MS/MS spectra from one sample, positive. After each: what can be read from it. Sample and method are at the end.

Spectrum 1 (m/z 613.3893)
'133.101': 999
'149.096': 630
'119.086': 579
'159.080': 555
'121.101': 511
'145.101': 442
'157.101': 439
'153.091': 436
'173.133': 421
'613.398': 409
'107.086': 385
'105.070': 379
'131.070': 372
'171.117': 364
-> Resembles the [M+H]+ spectrum of Astaxanthin (CC(C=CC=C(C)C=CC1C(C)C(=O)C(=O)CC1(C)C)=CC=CC=C(C)C=CC=C(C)C=CC1C(C)C(=O)C(=O)CC1(C)C, m/z 597.3938); the precursor differs by +O. So [M+H]+ of C40H52O5. Treat the relationship as a lead only. tR 9.1 min.
Assigned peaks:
- 105.070: C8H9+
- 107.086: C8H11+
- 119.086: C9H11+
- 153.091: C9H13O2+
- 157.101: C12H13+
- 159.080: C11H11O+
- 171.117: C13H15+
- 173.133: C13H17+

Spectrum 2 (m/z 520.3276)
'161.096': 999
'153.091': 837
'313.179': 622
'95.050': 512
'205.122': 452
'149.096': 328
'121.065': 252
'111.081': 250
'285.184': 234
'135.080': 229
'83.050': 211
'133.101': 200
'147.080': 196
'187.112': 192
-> C29H46NO7+; most likely C29H42O7 as [M+NH4]+. No structure assigned. Estimated probability 0.94. tR 9.1 min.
Possible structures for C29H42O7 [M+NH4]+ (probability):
- 3beta-Methoxy-2,3-dihydrowithaferin A, COC1CC(=O)C2(C)C3CCC4(C)C(C(C)C5CC(C)=C(CO)C(=O)O5)CCC4C3CC3OC32C1O (10%)
- Spirofungin A, CC(C=CC(O)C(C)C=CC(=O)O)=CCC1OC2(CCC(C)C(C=CC(C)=CC(=O)O)O2)CCC1C (6%)
- other (84%)
Assigned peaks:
- 83.050: C5H7O+
- 95.050: C6H7O+
- 111.081: C7H11O+
- 121.065: C8H9O+
- 147.080: C10H11O+
- 153.091: C9H13O2+
- 161.096: C11H13O+
- 187.112: C13H15O+
- 205.122: C13H17O2+
- 285.184: C19H25O2+
- 313.179: C20H25O3+

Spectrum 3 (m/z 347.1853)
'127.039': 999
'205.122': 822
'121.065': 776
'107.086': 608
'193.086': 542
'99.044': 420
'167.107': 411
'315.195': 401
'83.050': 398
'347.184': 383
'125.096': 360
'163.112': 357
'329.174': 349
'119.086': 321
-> Ion formula C20H27O5+; adduct and structure open. Estimated probability 1.00. tR 9.1 min.
Assigned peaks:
- 83.050: C5H7O+
- 99.044: C5H7O2+
- 107.086: C8H11+
- 119.086: C9H11+
- 121.065: C8H9O+
- 125.096: C8H13O+
- 127.039: C6H7O3+
- 163.112: C11H15O+
- 167.107: C10H15O2+
- 193.086: C11H13O3+
- 205.122: C13H17O2+
- 329.174: C20H25O4+ (loss of H2O)
- 347.184: precursor

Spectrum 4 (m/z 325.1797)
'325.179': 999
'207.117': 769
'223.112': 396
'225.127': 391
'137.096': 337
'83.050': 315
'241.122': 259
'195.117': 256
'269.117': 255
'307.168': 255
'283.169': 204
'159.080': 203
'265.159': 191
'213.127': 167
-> Ion formula C21H25O3+; adduct and structure open. Estimated probability 1.00. tR 9.1 min.
Assigned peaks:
- 83.050: C5H7O+
- 137.096: C9H13O+
- 159.080: C11H11O+
- 195.117: C15H15+
- 207.117: C16H15+
- 213.127: C15H17O+
- 223.112: C16H15O+
- 225.127: C16H17O+
- 241.122: C16H17O2+ (loss of C5H8O)
- 265.159: C19H21O+ (loss of C2H4O2)
- 269.117: C17H17O3+ (loss of C4H8)
- 283.169: C19H23O2+ (loss of C2H2O)
- 325.179: precursor

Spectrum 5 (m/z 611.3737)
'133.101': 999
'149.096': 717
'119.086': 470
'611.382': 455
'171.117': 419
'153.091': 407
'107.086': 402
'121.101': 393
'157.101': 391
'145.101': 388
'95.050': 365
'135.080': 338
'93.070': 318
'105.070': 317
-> Level 3: related to the [M+H]+ ion of Astaxanthin, CC(C=CC=C(C)C=CC1C(C)C(=O)C(=O)CC1(C)C)=CC=CC=C(C)C=CC=C(C)C=CC1C(C)C(=O)C(=O)CC1(C)C, with +O -H2 (+13.9793 Da). Ion C40H51O5+, neutral C40H50O5. The scaffold is a hypothesis. tR 9.1 min.
Assigned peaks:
- 93.070: C7H9+
- 95.050: C6H7O+
- 105.070: C8H9+
- 107.086: C8H11+
- 119.086: C9H11+
- 157.101: C12H13+
- 171.117: C13H15+

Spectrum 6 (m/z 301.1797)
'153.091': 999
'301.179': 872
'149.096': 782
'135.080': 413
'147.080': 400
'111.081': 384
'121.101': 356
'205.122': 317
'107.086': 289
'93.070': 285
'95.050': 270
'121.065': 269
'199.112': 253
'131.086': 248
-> Ion formula C19H25O3+; adduct and structure open. Estimated probability 1.00. tR 9.1 min.
Assigned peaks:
- 93.070: C7H9+
- 95.050: C6H7O+
- 107.086: C8H11+
- 111.081: C7H11O+
- 121.065: C8H9O+
- 131.086: C10H11+
- 147.080: C10H11O+
- 153.091: C9H13O2+
- 199.112: C14H15O+
- 205.122: C13H17O2+ (loss of C6H8O)
- 301.179: precursor

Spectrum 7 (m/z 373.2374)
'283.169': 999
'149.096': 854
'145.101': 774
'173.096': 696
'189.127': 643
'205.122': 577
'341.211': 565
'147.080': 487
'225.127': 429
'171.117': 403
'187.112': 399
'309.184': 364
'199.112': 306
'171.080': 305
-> Ion formula C23H33O4+; adduct and structure open. Estimated probability 0.93. tR 9.1 min.
Assigned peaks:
- 147.080: C10H11O+
- 171.080: C12H11O+
- 171.117: C13H15+
- 173.096: C12H13O+
- 187.112: C13H15O+
- 189.127: C13H17O+
- 199.112: C14H15O+
- 205.122: C13H17O2+
- 225.127: C16H17O+
- 283.169: C19H23O2+ (loss of C4H10O2)
- 309.184: C21H25O2+ (loss of C2H8O2)
- 341.211: C22H29O3+ (loss of CH4O)

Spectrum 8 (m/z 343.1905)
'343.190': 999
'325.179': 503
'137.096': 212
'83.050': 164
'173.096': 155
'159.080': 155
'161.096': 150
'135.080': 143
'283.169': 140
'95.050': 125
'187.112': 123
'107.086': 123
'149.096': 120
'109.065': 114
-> Ion formula C21H27O4+; adduct and structure open. Estimated probability 1.00. tR 9.1 min.
Assigned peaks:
- 83.050: C5H7O+
- 95.050: C6H7O+
- 107.086: C8H11+
- 109.065: C7H9O+
- 137.096: C9H13O+
- 159.080: C11H11O+
- 161.096: C11H13O+
- 173.096: C12H13O+
- 187.112: C13H15O+
- 283.169: C19H23O2+ (loss of C2H4O2)
- 325.179: C21H25O3+ (loss of H2O)
- 343.190: precursor

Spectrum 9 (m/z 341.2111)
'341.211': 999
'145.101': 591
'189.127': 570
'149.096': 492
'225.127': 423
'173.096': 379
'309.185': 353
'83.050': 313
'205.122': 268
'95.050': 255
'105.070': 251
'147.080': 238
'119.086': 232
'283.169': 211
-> Ion formula C22H29O3+; adduct and structure open. Estimated probability 1.00. tR 9.1 min.
Assigned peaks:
- 83.050: C5H7O+
- 95.050: C6H7O+
- 105.070: C8H9+
- 119.086: C9H11+
- 147.080: C10H11O+
- 173.096: C12H13O+
- 189.127: C13H17O+
- 205.122: C13H17O2+
- 225.127: C16H17O+
- 283.169: C19H23O2+ (loss of C3H6O)
- 309.185: C21H25O2+ (loss of CH4O)
- 341.211: precursor

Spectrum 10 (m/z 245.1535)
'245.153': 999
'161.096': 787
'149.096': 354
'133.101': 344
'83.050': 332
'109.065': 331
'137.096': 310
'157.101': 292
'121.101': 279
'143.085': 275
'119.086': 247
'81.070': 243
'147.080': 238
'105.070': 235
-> Ion formula C16H21O2+; adduct and structure open. Estimated probability 1.00. tR 9.2 min.
Assigned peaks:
- 81.070: C6H9+
- 83.050: C5H7O+
- 105.070: C8H9+
- 109.065: C7H9O+
- 119.086: C9H11+
- 137.096: C9H13O+
- 143.085: C11H11+
- 147.080: C10H11O+ (loss of C6H10O)
- 157.101: C12H13+ (loss of C4H8O2)
- 161.096: C11H13O+ (loss of C5H8O)
- 245.153: precursor

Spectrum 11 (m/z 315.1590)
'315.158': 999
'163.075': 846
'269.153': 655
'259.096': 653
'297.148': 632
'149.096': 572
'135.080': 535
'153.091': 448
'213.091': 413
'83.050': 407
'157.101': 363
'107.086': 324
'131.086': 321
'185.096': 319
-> Ion formula C19H23O4+; adduct and structure open. Estimated probability 1.00. tR 9.2 min.
Assigned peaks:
- 83.050: C5H7O+
- 107.086: C8H11+
- 131.086: C10H11+
- 153.091: C9H13O2+
- 157.101: C12H13+
- 163.075: C10H11O2+
- 185.096: C13H13O+
- 213.091: C14H13O2+
- 259.096: C15H15O4+ (loss of C4H8)
- 269.153: C18H21O2+ (loss of CH2O2)
- 297.148: C19H21O3+ (loss of H2O)
- 315.158: precursor

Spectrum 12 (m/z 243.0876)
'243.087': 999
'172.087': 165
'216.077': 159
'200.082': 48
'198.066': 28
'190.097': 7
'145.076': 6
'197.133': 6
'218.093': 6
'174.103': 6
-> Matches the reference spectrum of lumichrome. Formula C12H10N4O2, ion [M+H]+, structure n1c2cc(C)c(C)cc2nc2c(=O)[nH]c(=O)[nH]c12. (Pteridines and derivatives). tR 9.2 min.
Assigned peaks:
- 172.087: C10H10N3+ (loss of C2HNO2)
- 198.066: C11H8N3O+ (loss of CH3NO)
- 200.082: C11H10N3O+ (loss of HNCO)
- 216.077: C11H10N3O2+ (loss of HCN)
- 243.087: precursor

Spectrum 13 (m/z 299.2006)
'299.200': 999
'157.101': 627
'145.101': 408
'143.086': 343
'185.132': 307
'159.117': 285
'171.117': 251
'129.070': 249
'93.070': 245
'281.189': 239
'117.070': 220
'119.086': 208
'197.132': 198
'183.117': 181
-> Ion formula C20H27O2+; adduct and structure open. Estimated probability 1.00. tR 9.2 min.
Assigned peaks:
- 93.070: C7H9+
- 117.070: C9H9+
- 119.086: C9H11+
- 129.070: C10H9+
- 143.086: C11H11+
- 157.101: C12H13+
- 159.117: C12H15+
- 171.117: C13H15+
- 183.117: C14H15+
- 185.132: C14H17+
- 197.132: C15H17+
- 299.200: precursor

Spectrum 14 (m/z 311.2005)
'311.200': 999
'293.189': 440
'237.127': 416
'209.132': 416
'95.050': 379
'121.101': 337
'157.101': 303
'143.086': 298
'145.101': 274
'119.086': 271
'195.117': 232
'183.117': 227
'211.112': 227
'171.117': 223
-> Ion formula C21H27O2+; adduct and structure open. Estimated probability 1.00. tR 9.2 min.
Assigned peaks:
- 95.050: C6H7O+
- 119.086: C9H11+
- 143.086: C11H11+
- 157.101: C12H13+
- 171.117: C13H15+
- 183.117: C14H15+
- 195.117: C15H15+
- 209.132: C16H17+
- 211.112: C15H15O+
- 237.127: C17H17O+ (loss of C4H10O)
- 293.189: C21H25O+ (loss of H2O)
- 311.200: precursor

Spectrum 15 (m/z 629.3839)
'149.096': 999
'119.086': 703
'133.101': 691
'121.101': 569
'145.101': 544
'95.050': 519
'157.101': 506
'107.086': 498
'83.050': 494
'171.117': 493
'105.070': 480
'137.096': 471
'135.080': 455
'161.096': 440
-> Ion formula C40H53O6+; adduct and structure open. Class: Prenol lipids. Estimated probability 0.97. tR 9.2 min.
Assigned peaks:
- 83.050: C5H7O+
- 95.050: C6H7O+
- 105.070: C8H9+
- 107.086: C8H11+
- 119.086: C9H11+
- 137.096: C9H13O+
- 157.101: C12H13+
- 161.096: C11H13O+
- 171.117: C13H15+

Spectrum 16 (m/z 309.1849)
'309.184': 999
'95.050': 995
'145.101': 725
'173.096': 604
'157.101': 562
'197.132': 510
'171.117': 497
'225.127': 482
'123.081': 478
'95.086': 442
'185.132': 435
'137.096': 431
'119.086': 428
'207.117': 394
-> Ion formula C21H25O2+; adduct and structure open. Estimated probability 1.00. tR 9.2 min.
Assigned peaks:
- 95.050: C6H7O+
- 95.086: C7H11+
- 119.086: C9H11+
- 137.096: C9H13O+
- 157.101: C12H13+
- 171.117: C13H15+
- 173.096: C12H13O+
- 185.132: C14H17+
- 197.132: C15H17+
- 207.117: C16H15+
- 225.127: C16H17O+ (loss of C5H8O)
- 309.184: precursor

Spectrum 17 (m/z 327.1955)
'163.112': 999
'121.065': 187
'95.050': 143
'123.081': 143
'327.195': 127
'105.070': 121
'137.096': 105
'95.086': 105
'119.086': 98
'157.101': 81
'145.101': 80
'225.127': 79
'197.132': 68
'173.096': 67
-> Ion formula C21H27O3+; adduct and structure open. Estimated probability 1.00. tR 9.2 min.
Assigned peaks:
- 95.050: C6H7O+
- 95.086: C7H11+
- 105.070: C8H9+
- 119.086: C9H11+
- 121.065: C8H9O+
- 137.096: C9H13O+
- 157.101: C12H13+
- 163.112: C11H15O+
- 173.096: C12H13O+
- 197.132: C15H17+
- 225.127: C16H17O+
- 327.195: precursor

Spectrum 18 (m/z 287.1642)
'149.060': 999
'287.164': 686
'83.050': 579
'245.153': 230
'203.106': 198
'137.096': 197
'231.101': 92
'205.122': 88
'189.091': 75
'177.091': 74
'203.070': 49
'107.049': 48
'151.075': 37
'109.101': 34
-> Ion formula C18H23O3+; adduct and structure open. Estimated probability 1.00. tR 9.2 min.
Assigned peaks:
- 83.050: C5H7O+
- 107.049: C7H7O+
- 137.096: C9H13O+
- 149.060: C9H9O2+
- 177.091: C11H13O2+
- 189.091: C12H13O2+ (loss of C6H10O)
- 203.070: C12H11O3+ (loss of C6H12)
- 203.106: C13H15O2+ (loss of C5H8O)
- 205.122: C13H17O2+ (loss of C5H6O)
- 231.101: C14H15O3+ (loss of C4H8)
- 245.153: C16H21O2+ (loss of C2H2O)
- 287.164: precursor

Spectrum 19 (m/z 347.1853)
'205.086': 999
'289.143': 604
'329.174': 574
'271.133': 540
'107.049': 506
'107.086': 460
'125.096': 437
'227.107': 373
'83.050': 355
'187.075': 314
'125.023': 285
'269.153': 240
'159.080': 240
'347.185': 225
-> Ion formula C20H27O5+; adduct and structure open. Estimated probability 1.00. tR 9.2 min.
Assigned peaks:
- 83.050: C5H7O+
- 107.049: C7H7O+
- 107.086: C8H11+
- 125.023: C6H5O3+
- 125.096: C8H13O+
- 159.080: C11H11O+
- 187.075: C12H11O2+
- 205.086: C12H13O3+
- 227.107: C15H15O2+
- 269.153: C18H21O2+ (loss of C2H6O3)
- 271.133: C17H19O3+ (loss of C3H8O2)
- 289.143: C17H21O4+ (loss of C3H6O)
- 329.174: C20H25O4+ (loss of H2O)
- 347.185: precursor

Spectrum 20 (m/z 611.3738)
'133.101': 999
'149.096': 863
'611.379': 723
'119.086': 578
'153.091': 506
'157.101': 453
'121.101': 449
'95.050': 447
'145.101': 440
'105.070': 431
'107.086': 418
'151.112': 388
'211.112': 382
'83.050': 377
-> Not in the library, but it fragments like Astaxanthin (CC(C=CC=C(C)C=CC1C(C)C(=O)C(=O)CC1(C)C)=CC=CC=C(C)C=CC=C(C)C=CC1C(C)C(=O)C(=O)CC1(C)C) offset by +13.9793 = +O -H2. Formula C40H50O5, [M+H]+. The link is tentative. tR 9.2 min.
Assigned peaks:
- 83.050: C5H7O+
- 95.050: C6H7O+
- 105.070: C8H9+
- 107.086: C8H11+
- 119.086: C9H11+
- 157.101: C12H13+
- 211.112: C15H15O+
- 611.379: precursor

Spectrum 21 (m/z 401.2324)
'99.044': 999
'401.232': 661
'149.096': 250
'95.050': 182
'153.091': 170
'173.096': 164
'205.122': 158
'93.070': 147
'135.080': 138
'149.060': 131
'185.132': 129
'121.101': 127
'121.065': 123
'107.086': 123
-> Ion formula C24H33O5+; adduct and structure open. Estimated probability 1.00. tR 9.2 min.
Assigned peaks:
- 93.070: C7H9+
- 95.050: C6H7O+
- 99.044: C5H7O2+
- 107.086: C8H11+
- 121.065: C8H9O+
- 149.060: C9H9O2+
- 153.091: C9H13O2+
- 173.096: C12H13O+
- 185.132: C14H17+
- 205.122: C13H17O2+
- 401.232: precursor

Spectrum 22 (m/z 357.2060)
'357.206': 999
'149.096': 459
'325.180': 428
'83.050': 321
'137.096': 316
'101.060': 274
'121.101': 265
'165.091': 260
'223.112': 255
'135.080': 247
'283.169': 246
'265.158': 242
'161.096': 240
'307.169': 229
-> Ion formula C22H29O4+; adduct and structure open. Estimated probability 1.00. tR 9.2 min.
Assigned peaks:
- 83.050: C5H7O+
- 101.060: C5H9O2+
- 137.096: C9H13O+
- 161.096: C11H13O+
- 165.091: C10H13O2+
- 223.112: C16H15O+
- 265.158: C19H21O+ (loss of C3H8O3)
- 283.169: C19H23O2+ (loss of C3H6O2)
- 307.169: C21H23O2+ (loss of CH6O2)
- 325.180: C21H25O3+ (loss of CH4O)
- 357.206: precursor

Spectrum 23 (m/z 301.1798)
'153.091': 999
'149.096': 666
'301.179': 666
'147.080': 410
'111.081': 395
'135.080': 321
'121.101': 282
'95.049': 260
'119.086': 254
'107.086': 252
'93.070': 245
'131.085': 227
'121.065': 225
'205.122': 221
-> Ion formula C19H25O3+; adduct and structure open. Estimated probability 1.00. tR 9.2 min.
Assigned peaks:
- 93.070: C7H9+
- 95.049: C6H7O+
- 107.086: C8H11+
- 111.081: C7H11O+
- 119.086: C9H11+
- 121.065: C8H9O+
- 131.085: C10H11+
- 147.080: C10H11O+
- 153.091: C9H13O2+
- 205.122: C13H17O2+ (loss of C6H8O)
- 301.179: precursor

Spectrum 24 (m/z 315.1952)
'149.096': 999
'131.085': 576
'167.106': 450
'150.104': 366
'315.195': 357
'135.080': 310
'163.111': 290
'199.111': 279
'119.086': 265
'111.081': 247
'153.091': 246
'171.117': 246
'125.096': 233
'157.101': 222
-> Ion formula C20H27O3+; adduct and structure open. Estimated probability 1.00. tR 9.3 min.
Assigned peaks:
- 111.081: C7H11O+
- 119.086: C9H11+
- 125.096: C8H13O+
- 131.085: C10H11+
- 150.104: C10H14O+•
- 153.091: C9H13O2+
- 157.101: C12H13+
- 163.111: C11H15O+
- 167.106: C10H15O2+
- 171.117: C13H15+
- 199.111: C14H15O+
- 315.195: precursor

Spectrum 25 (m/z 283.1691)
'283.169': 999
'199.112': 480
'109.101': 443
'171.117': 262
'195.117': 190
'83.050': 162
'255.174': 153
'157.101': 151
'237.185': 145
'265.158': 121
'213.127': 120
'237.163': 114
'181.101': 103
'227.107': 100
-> Ion formula C19H23O2+; adduct and structure open. Estimated probability 1.00. tR 9.3 min.
Assigned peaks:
- 83.050: C5H7O+
- 109.101: C8H13+
- 157.101: C12H13+
- 171.117: C13H15+
- 181.101: C14H13+
- 195.117: C15H15+ (loss of C4H8O2)
- 199.112: C14H15O+ (loss of C5H8O)
- 213.127: C15H17O+ (loss of C4H6O)
- 227.107: C15H15O2+ (loss of C4H8)
- 237.163: C18H21+ (loss of CH2O2)
- 255.174: C18H23O+ (loss of CO)
- 265.158: C19H21O+ (loss of H2O)
- 283.169: precursor

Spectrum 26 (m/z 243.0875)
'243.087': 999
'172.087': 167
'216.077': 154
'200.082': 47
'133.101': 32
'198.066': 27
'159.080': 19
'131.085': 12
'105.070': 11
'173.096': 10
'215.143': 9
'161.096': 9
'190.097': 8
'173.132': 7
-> C12H10N4O2, seen as [M+H]+. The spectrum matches lumichrome, Cc1cc2nc3[nH]c(=O)[nH]c(=O)c3nc2cc1C (MSI level 2). Class: Organoheterocyclic compounds / Pteridines and derivatives. tR 9.3 min.
Assigned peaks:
- 172.087: C10H10N3+ (loss of C2HNO2)
- 198.066: C11H8N3O+ (loss of CH3NO)
- 200.082: C11H10N3O+ (loss of HNCO)
- 216.077: C11H10N3O2+ (loss of HCN)
- 243.087: precursor

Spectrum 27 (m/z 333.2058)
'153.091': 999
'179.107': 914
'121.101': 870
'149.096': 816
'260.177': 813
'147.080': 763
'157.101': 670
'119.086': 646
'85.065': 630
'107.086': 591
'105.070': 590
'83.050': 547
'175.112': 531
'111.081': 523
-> Ion formula C20H29O4+; adduct and structure open. Estimated probability 1.00. tR 9.3 min.
Assigned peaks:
- 83.050: C5H7O+
- 85.065: C5H9O+
- 105.070: C8H9+
- 107.086: C8H11+
- 111.081: C7H11O+
- 119.086: C9H11+
- 147.080: C10H11O+
- 153.091: C9H13O2+
- 157.101: C12H13+
- 175.112: C12H15O+
- 179.107: C11H15O2+
- 260.177: C17H24O2+•

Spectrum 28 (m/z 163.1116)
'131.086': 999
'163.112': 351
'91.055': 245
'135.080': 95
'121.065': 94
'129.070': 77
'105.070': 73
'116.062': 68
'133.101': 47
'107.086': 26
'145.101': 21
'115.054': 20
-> Ion formula C11H15O+; adduct and structure open. Estimated probability 1.00. tR 9.3 min.
Assigned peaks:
- 91.055: C7H7+ (loss of C4H8O)
- 105.070: C8H9+ (loss of C3H6O)
- 121.065: C8H9O+ (loss of C3H6)
- 129.070: C10H9+ (loss of CH6O)
- 131.086: C10H11+ (loss of CH4O)
- 163.112: precursor

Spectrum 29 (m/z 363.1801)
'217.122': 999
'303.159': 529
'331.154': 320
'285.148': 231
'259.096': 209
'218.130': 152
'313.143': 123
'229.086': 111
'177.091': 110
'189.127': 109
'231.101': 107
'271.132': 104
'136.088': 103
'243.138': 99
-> C20H27O6+; most likely C20H26O6 as [M+H]+. No structure assigned. Estimated probability 0.98. tR 9.3 min.
Assigned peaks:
- 136.088: C9H12O+•
- 177.091: C11H13O2+
- 189.127: C13H17O+
- 217.122: C14H17O2+
- 218.130: C14H18O2+•
- 229.086: C14H13O3+
- 231.101: C14H15O3+
- 243.138: C16H19O2+
- 259.096: C15H15O4+
- 271.132: C17H19O3+ (loss of C3H8O3)
- 285.148: C18H21O3+ (loss of C2H6O3)
- 303.159: C18H23O4+ (loss of C2H4O2)
- 313.143: C19H21O4+ (loss of CH6O2)
- 331.154: C19H23O5+ (loss of CH4O)

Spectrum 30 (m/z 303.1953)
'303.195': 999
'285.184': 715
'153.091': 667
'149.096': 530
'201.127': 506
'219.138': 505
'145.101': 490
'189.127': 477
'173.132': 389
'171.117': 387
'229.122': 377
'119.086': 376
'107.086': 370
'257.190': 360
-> Ion formula C19H27O3+; adduct and structure open. Estimated probability 1.00. tR 9.3 min.
Assigned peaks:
- 107.086: C8H11+
- 119.086: C9H11+
- 153.091: C9H13O2+
- 171.117: C13H15+
- 173.132: C13H17+
- 189.127: C13H17O+
- 201.127: C14H17O+
- 219.138: C14H19O2+ (loss of C5H8O)
- 229.122: C15H17O2+ (loss of C4H10O)
- 257.190: C18H25O+ (loss of CH2O2)
- 285.184: C19H25O2+ (loss of H2O)
- 303.195: precursor

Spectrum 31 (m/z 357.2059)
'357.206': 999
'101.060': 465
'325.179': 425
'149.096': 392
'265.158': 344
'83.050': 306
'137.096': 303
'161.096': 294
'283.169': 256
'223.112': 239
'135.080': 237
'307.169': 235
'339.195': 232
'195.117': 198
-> Ion formula C22H29O4+; adduct and structure open. Estimated probability 1.00. tR 9.3 min.
Assigned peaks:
- 83.050: C5H7O+
- 101.060: C5H9O2+
- 137.096: C9H13O+
- 161.096: C11H13O+
- 195.117: C15H15+
- 223.112: C16H15O+
- 265.158: C19H21O+ (loss of C3H8O3)
- 283.169: C19H23O2+ (loss of C3H6O2)
- 307.169: C21H23O2+ (loss of CH6O2)
- 325.179: C21H25O3+ (loss of CH4O)
- 339.195: C22H27O3+ (loss of H2O)
- 357.206: precursor

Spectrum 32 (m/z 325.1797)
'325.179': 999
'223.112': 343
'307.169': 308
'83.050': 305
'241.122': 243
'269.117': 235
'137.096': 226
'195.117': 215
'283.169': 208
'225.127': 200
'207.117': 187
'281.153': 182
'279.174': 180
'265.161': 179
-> Ion formula C21H25O3+; adduct and structure open. Estimated probability 1.00. tR 9.3 min.
Assigned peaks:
- 83.050: C5H7O+
- 137.096: C9H13O+
- 195.117: C15H15+
- 207.117: C16H15+
- 223.112: C16H15O+
- 225.127: C16H17O+
- 241.122: C16H17O2+ (loss of C5H8O)
- 269.117: C17H17O3+ (loss of C4H8)
- 279.174: C20H23O+ (loss of CH2O2)
- 281.153: C19H21O2+ (loss of C2H4O)
- 283.169: C19H23O2+ (loss of C2H2O)
- 307.169: C21H23O2+ (loss of H2O)
- 325.179: precursor

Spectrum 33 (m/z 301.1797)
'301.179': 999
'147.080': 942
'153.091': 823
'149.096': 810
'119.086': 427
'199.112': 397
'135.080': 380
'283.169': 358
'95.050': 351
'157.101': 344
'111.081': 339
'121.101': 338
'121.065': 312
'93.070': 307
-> Ion formula C19H25O3+; adduct and structure open. Estimated probability 1.00. tR 9.4 min.
Assigned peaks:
- 93.070: C7H9+
- 95.050: C6H7O+
- 111.081: C7H11O+
- 119.086: C9H11+
- 121.065: C8H9O+
- 147.080: C10H11O+
- 153.091: C9H13O2+
- 157.101: C12H13+
- 199.112: C14H15O+
- 283.169: C19H23O2+ (loss of H2O)
- 301.179: precursor

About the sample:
Source given for the study: Bacillariophyta
Instrument: Q Exactive
Preparation in this study: Culture extracts concentrated by PPL solid-phase extraction; analysed on a Q Exactive LC-MS.
Extract: PPL solid-phase extraction
Title: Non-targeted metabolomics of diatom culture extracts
